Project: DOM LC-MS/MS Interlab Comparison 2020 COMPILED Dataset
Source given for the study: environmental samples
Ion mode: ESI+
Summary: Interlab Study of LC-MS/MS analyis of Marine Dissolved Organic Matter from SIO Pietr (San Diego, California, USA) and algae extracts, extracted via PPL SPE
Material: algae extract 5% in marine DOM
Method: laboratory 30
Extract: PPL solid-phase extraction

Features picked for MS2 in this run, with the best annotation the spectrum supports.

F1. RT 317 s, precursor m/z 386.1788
369.152; 61 [C18H25O8+ loss of NH3] / 369.114; 15 / 354.155; 18 / 351.178; 18
351.142; 100 [C18H23O7+ loss of H2O + NH3] / 337.126; 45 [C17H21O7+ loss of CH7NO] / 333.168; 18 / 333.131; 36 [C18H21O6+ loss of 2 H2O + NH3]
323.147; 48 [C17H23O6+ loss of CH5NO2] / 323.110; 18 [C16H19O7+ loss of C2H9NO] / 319.116; 53 [C17H19O6+ loss of CH9NO2] / 309.132; 26 [C16H21O6+ loss of C2H7NO2]
305.137; 36 [C17H21O5+ loss of CH7NO3] / 301.106; 23 [C17H17O5+ loss of CH11NO3] / 291.121; 49 [C16H19O5+ loss of C2H9NO3] / 291.085; 15 [C15H15O6+ loss of C3H13NO2]
287.126; 17 [C17H19O4+ loss of CH9NO4] / 277.105; 25 [C15H17O5+ loss of C3H11NO3] / 273.110; 41 [C16H17O4+ loss of C2H11NO4] / 263.126; 24 [C15H19O4+ loss of C3H9NO4]
263.091; 14 / 259.131; 14 [C16H19O3+ loss of C2H9NO5] / 259.097; 20 / 249.110; 14 [C14H17O4+ loss of C4H11NO4]
245.115; 29 [C15H17O3+ loss of C3H11NO5] / 231.100; 25 / 229.121; 16 [C15H17O2+ loss of C3H11NO6] / 227.105; 13 [C15H15O2+ loss of C3H13NO6]
219.100; 16 [C13H15O3+ loss of C5H13NO5] / 217.121; 16 [C14H17O2+ loss of C4H11NO6] / 217.084; 14 / 213.090; 14
205.085; 15 [C12H13O3+ loss of C6H15NO5] / 203.106; 22 [C13H15O2+ loss of C5H13NO6] / 190.158; 23 [C13H20N+ loss of C5H8O8] / 111.043; 14 [C6H7O2+]
Which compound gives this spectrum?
Composition C18H28NO8+; not identified further.

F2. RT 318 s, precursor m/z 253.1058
253.103; 48 [C13H17O5+ precursor] / 235.131; 4 / 235.094; 3 / 221.076; 8
217.121; 3 / 211.095; 100 [C11H15O4+ loss of C2H2O] / 207.100; 6 [C12H15O3+ loss of CH2O2] / 195.064; 3
193.121; 4 / 193.084; 24 [C11H13O3+ loss of C2H4O2] / 189.126; 2 / 181.085; 4
179.105; 2 / 179.069; 6 [C10H11O3+ loss of C3H6O2] / 177.090; 7 [C11H13O2+ loss of C2H4O3] / 175.111; 4 [C12H15O+ loss of CH2O4]
175.075; 8 [C11H11O2+ loss of C2H6O3] / 165.090; 4 / 165.054; 2 / 161.095; 2
161.070; 5 / 151.074; 4 [C9H11O2+ loss of C4H6O3] / 149.095; 3 / 147.080; 5 [C10H11O+ loss of C3H6O4]
137.059; 2 / 135.080; 2 / 133.100; 2 / 133.064; 3
123.080; 3 / 121.100; 2 / 119.085; 4 / 109.064; 3
107.085; 3 / 105.069; 4 / 93.069; 3 / 91.054; 2
Best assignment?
Composition C13H17O5+; not identified further.

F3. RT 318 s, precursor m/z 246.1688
229.142; 37 [C12H21O4+ loss of NH3] / 229.105; 45 / 228.064; 16 / 214.087; 17
211.131; 55 [C12H19O3+ loss of H2O + NH3] / 211.094; 14 / 204.101; 12 / 197.080; 15
193.121; 100 [C12H17O2+ loss of 2 H2O + NH3] / 186.089; 14 / 186.054; 35 / 183.137; 64 [C11H19O2+ loss of CH5NO2]
183.100; 31 [C10H15O3+ loss of C2H9NO] / 175.110; 39 [C12H15O+ loss of H9NO3] / 169.121; 38 [C10H17O2+ loss of C2H7NO2] / 169.084; 29 [C9H13O3+ loss of C3H11NO]
165.126; 39 [C11H17O+ loss of CH7NO3] / 151.111; 15 [C10H15O+ loss of C2H9NO3] / 151.075; 14 [C9H11O2+ loss of C3H13NO2] / 137.095; 14 [C9H13O+ loss of C3H11NO3]
135.079; 28 [C9H11O+ loss of C3H13NO3] / 133.100; 15 [C10H13+ loss of C2H11NO4] / 129.090; 30 [C7H13O2+ loss of C5H11NO2] / 127.111; 16 [C8H15O+ loss of C4H9NO3]
123.116; 33 [C9H15+ loss of C3H9NO4] / 119.085; 17 [C9H11+ loss of C3H13NO4] / 114.091; 39 / 111.080; 30 [C7H11O+ loss of C5H13NO3]
109.101; 36 [C8H13+ loss of C4H11NO4] / 109.064; 32 [C7H9O+ loss of C5H15NO3] / 107.085; 12 [C8H11+ loss of C4H13NO4] / 101.059; 17 [C5H9O2+ loss of C7H15NO2]
95.085; 27 [C7H11+ loss of C5H13NO4] / 95.049; 17 [C6H7O+ loss of C6H17NO3] / 85.064; 11 [C5H9O+ loss of C7H15NO3] / 81.070; 25 [C6H9+ loss of C6H15NO4]
Best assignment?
Composition C12H24NO4+; not identified further.

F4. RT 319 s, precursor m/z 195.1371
195.137; 15 [C12H19O2+ precursor] / 177.126; 34 [C12H17O+ loss of H2O] / 177.090; 9 / 164.069; 16
163.074; 14 / 159.116; 14 [C12H15+ loss of 2 H2O] / 153.126; 7 [C10H17O+ loss of C2H2O] / 153.090; 8 [C9H13O2+ loss of C3H6]
153.054; 6 / 149.095; 14 [C10H13O+ loss of C2H6O] / 137.095; 29 [C9H13O+ loss of C3H6O] / 137.059; 6 [C8H9O2+ loss of C4H10]
135.116; 100 [C10H15+ loss of C2H4O2] / 135.080; 53 [C9H11O+ loss of C3H8O] / 135.043; 47 / 133.100; 25 [C10H13+ loss of C2H6O2]
131.085; 8 [C10H11+ loss of C2H8O2] / 121.100; 17 [C9H13+ loss of C3H6O2] / 121.064; 46 [C8H9O+ loss of C4H10O] / 119.085; 35 [C9H11+ loss of C3H8O2]
117.069; 8 [C9H9+ loss of C3H10O2] / 109.064; 24 [C7H9O+ loss of C5H10O] / 107.085; 32 [C8H11+ loss of C4H8O2] / 107.049; 6 [C7H7O+ loss of C5H12O]
105.069; 9 [C8H9+ loss of C4H10O2] / 99.044; 48 [C5H7O2+ loss of C7H12] / 97.064; 17 [C6H9O+ loss of C6H10O] / 95.085; 48 [C7H11+ loss of C5H8O2]
95.049; 51 [C6H7O+ loss of C6H12O] / 93.069; 31 [C7H9+ loss of C5H10O2] / 91.054; 15 [C7H7+ loss of C5H12O2] / 81.069; 14 [C6H9+ loss of C6H10O2]
79.054; 22 [C6H7+ loss of C6H12O2] / 71.049; 21 [C4H7O+ loss of C8H12O] / 67.054; 8 [C5H7+ loss of C7H12O2] / 55.018; 6 [C3H3O+ loss of C9H16O]
What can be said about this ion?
Composition C12H19O2+; not identified further.

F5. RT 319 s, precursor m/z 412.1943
395.173; 63 / 395.130; 26 / 394.148; 17 / 380.171; 16
380.130; 31 / 377.157; 100 [C20H25O7+ loss of H2O + NH3] / 377.119; 28 / 363.143; 42
363.105; 18 / 362.123; 18 / 359.147; 47 [C20H23O6+ loss of 2 H2O + NH3] / 352.140; 18
349.163; 39 [C19H25O6+ loss of CH5NO2] / 349.130; 27 / 345.131; 35 [C19H21O6+ loss of CH9NO2] / 335.148; 22
335.110; 17 [C17H19O7+ loss of C3H11NO] / 334.130; 17 / 331.152; 51 [C19H23O5+ loss of CH7NO3] / 327.121; 17 [C19H19O5+ loss of CH11NO3]
317.137; 43 [C18H21O5+ loss of C2H9NO3] / 317.100; 24 [C17H17O6+ loss of C3H13NO2] / 313.142; 20 [C19H21O4+ loss of CH9NO4] / 303.157; 18 [C18H23O4+ loss of C2H7NO4]
303.121; 25 [C17H19O5+ loss of C3H11NO3] / 299.126; 35 [C18H19O4+ loss of C2H11NO4] / 289.142; 18 [C17H21O4+ loss of C3H9NO4] / 285.147; 17 [C18H21O3+ loss of C2H9NO5]
273.111; 15 / 271.131; 22 [C17H19O3+ loss of C3H11NO5] / 257.116; 20 / 245.116; 16 [C15H17O3+ loss of C5H13NO5]
243.137; 18 [C16H19O2+ loss of C4H11NO6] / 243.100; 20 / 239.105; 16 / 201.111; 27 [C10H17O4+]
Annotation?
C20H30NO8+; most likely C20H26O8 as [M+NH4]+. No structure assigned.

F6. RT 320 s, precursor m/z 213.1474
195.137; 22 [C12H19O2+ loss of H2O] / 195.100; 12 / 181.121; 28 [C11H17O2+ loss of CH4O] / 181.085; 17
177.126; 25 [C12H17O+ loss of 2 H2O] / 163.111; 47 [C11H15O+ loss of CH6O2] / 163.074; 14 / 155.070; 13 [C8H11O3+ loss of C4H10]
153.090; 30 [C9H13O2+ loss of C3H8O] / 153.054; 19 / 145.100; 30 [C11H13+ loss of CH8O3] / 139.111; 40 [C9H15O+ loss of C3H6O2]
139.075; 16 [C8H11O2+ loss of C4H10O] / 137.095; 15 [C9H13O+ loss of C3H8O2] / 135.116; 82 [C10H15+ loss of C2H6O3] / 135.080; 25 [C9H11O+ loss of C3H10O2]
133.101; 15 [C10H13+ loss of C2H8O3] / 125.059; 10 [C7H9O2+ loss of C5H12O] / 123.080; 39 [C8H11O+ loss of C4H10O2] / 121.101; 99 [C9H13+ loss of C3H8O3]
121.064; 20 / 119.085; 46 [C9H11+ loss of C3H10O3] / 111.080; 11 [C7H11O+ loss of C5H10O2] / 109.064; 17 [C7H9O+ loss of C5H12O2]
107.085; 24 [C8H11+ loss of C4H10O3] / 105.069; 11 [C8H9+ loss of C4H12O3] / 99.044; 100 [C5H7O2+ loss of C7H14O] / 97.064; 32 [C6H9O+ loss of C6H12O2]
95.085; 24 [C7H11+ loss of C5H10O3] / 95.049; 23 [C6H7O+ loss of C6H14O2] / 93.069; 32 [C7H9+ loss of C5H12O3] / 85.064; 13 [C5H9O+ loss of C7H12O2]
85.028; 18 [C4H5O2+ loss of C8H16O] / 81.069; 19 [C6H9+ loss of C6H12O3] / 79.054; 17 [C6H7+ loss of C6H14O3] / 71.049; 24 [C4H7O+ loss of C8H14O2]
Which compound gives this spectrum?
C12H21O3+; most likely C12H20O3 as [M+H]+. No structure assigned.

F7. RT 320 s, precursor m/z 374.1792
357.152; 49 [C17H25O8+ loss of NH3] / 357.115; 18 / 339.142; 100 [C17H23O7+ loss of H2O + NH3] / 339.104; 18
325.126; 51 [C16H21O7+ loss of CH7NO] / 325.090; 22 / 321.132; 42 [C17H21O6+ loss of 2 H2O + NH3] / 311.148; 30 [C16H23O6+ loss of CH5NO2]
311.111; 26 [C15H19O7+ loss of C2H9NO] / 307.116; 69 [C16H19O6+ loss of CH9NO2] / 297.132; 36 [C15H21O6+ loss of C2H7NO2] / 297.095; 18 [C14H17O7+ loss of C3H11NO]
293.137; 42 [C16H21O5+ loss of CH7NO3] / 293.100; 19 [C15H17O6+ loss of C2H11NO2] / 289.105; 25 [C16H17O5+ loss of CH11NO3] / 279.121; 75 [C15H19O5+ loss of C2H9NO3]
275.090; 19 [C15H15O5+ loss of C2H13NO3] / 265.105; 30 [C14H17O5+ loss of C3H11NO3] / 261.111; 42 [C15H17O4+ loss of C2H11NO4] / 251.126; 22 [C14H19O4+ loss of C3H9NO4]
251.091; 19 / 247.095; 33 [C14H15O4+ loss of C3H13NO4] / 237.111; 20 [C13H17O4+ loss of C4H11NO4] / 233.116; 34 [C14H17O3+ loss of C3H11NO5]
229.085; 22 [C14H13O3+ loss of C3H15NO5] / 219.100; 42 / 215.105; 18 [C14H15O2+ loss of C3H13NO6] / 205.122; 19 [C13H17O2+ loss of C4H11NO6]
205.085; 26 [C12H13O3+ loss of C5H15NO5] / 201.090; 23 [C13H13O2+ loss of C4H15NO6] / 191.105; 21 [C12H15O2+ loss of C5H13NO6] / 177.090; 21 [C11H13O2+ loss of C6H15NO6]
167.070; 23 [C9H11O3+] / 155.069; 18 [C8H11O3+] / 109.064; 22 [C7H9O+] / 72.064; 50
What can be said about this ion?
C17H28NO8+; most likely C17H24O8 as [M+NH4]+. No structure assigned.

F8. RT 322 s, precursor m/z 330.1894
313.164; 21 [C16H25O6+ loss of NH3] / 313.127; 20 / 298.127; 7 / 295.153; 19 [C16H23O5+ loss of H2O + NH3]
295.116; 14 / 286.215; 15 / 281.101; 19 / 277.142; 14 [C16H21O4+ loss of 2 H2O + NH3]
267.121; 11 [C14H19O5+ loss of C2H9NO] / 263.127; 39 [C15H19O4+ loss of CH9NO2] / 263.090; 9 / 253.106; 14 [C13H17O5+ loss of C3H11NO]
249.146; 9 / 249.111; 7 [C14H17O4+ loss of C2H11NO2] / 235.132; 7 [C14H19O3+ loss of C2H9NO3] / 235.095; 16 [C13H15O4+ loss of C3H13NO2]
221.080; 7 / 207.100; 10 / 203.069; 7 / 193.085; 9
191.105; 7 / 189.090; 6 / 181.085; 8 [C10H13O3+ loss of C6H15NO3] / 169.085; 100 [C9H13O3+ loss of C7H15NO3]
167.069; 8 [C9H11O3+ loss of C7H17NO3] / 151.075; 24 [C9H11O2+ loss of C7H17NO4] / 149.096; 6 [C10H13O+ loss of C6H15NO5] / 149.059; 10 [C9H9O2+ loss of C7H19NO4]
124.111; 8 / 123.080; 11 [C8H11O+] / 121.100; 11 [C9H13+] / 111.043; 8 [C6H7O2+]
109.064; 26 [C7H9O+] / 101.059; 10 [C5H9O2+] / 95.049; 15 [C6H7O+] / 72.028; 19
Best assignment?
C16H28NO6+; most likely C16H24O6 as [M+NH4]+. No structure assigned.
Ranked candidates for C16H24O6 [M+NH4]+: COC1=C(OC)C(O)C(CC=C(C)CCC(=O)O)C(C)C1=O, p=0.18 | not listed, p=0.82
